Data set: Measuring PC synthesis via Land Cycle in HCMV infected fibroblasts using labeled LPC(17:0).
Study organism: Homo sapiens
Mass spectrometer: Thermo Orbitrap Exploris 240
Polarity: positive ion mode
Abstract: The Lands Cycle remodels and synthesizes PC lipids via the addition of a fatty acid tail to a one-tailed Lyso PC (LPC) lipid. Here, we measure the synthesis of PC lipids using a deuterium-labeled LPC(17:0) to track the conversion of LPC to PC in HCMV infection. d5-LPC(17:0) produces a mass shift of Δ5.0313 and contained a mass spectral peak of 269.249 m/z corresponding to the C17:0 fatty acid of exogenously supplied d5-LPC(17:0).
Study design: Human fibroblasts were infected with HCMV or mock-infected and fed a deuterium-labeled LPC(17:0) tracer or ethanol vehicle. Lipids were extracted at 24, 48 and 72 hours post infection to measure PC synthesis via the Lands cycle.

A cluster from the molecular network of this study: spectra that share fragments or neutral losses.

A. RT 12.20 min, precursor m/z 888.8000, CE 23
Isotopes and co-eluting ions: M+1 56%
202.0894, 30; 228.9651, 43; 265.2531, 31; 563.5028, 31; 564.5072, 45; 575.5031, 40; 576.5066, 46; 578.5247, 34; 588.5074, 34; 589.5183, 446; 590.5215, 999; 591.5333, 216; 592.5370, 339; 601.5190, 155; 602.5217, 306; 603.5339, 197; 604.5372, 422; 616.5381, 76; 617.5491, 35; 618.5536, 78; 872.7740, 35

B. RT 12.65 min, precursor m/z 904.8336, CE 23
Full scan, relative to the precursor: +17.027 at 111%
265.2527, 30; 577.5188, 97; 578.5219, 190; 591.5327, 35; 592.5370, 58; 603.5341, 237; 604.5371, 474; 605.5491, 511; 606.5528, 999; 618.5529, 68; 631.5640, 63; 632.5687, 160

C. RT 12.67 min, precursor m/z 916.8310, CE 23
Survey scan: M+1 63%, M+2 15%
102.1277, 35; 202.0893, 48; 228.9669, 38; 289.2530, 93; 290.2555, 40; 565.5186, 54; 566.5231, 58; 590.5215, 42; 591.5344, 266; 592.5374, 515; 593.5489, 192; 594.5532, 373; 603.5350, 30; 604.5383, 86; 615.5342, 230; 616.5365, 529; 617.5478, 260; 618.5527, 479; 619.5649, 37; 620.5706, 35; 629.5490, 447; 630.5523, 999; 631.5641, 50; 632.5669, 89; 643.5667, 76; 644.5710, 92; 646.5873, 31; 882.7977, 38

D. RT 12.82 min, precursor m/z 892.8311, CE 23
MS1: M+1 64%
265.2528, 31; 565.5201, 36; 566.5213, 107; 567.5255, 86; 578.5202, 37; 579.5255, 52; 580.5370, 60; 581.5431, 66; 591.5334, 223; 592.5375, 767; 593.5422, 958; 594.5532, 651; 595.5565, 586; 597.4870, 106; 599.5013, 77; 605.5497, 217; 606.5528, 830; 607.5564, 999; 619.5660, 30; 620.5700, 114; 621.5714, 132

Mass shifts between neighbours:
B vs A: delta m/z 16.0336, +CH4
D vs A: delta m/z 4.0312, +H4
C vs A: delta m/z 28.0311, +C2H4

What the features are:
B: Lipid: TG 54:2 (C57H106O6, [M+NH4]+).
A: Level 3: TG 53:3 | C56H102O6 | [M+NH4]+.
D: [M+NH4]+ of TG 53:1, C56H106O6 (rule-based lipid annotation).
C: [M+NH4]+ of TG 55:3, C58H106O6 (rule-based lipid annotation).
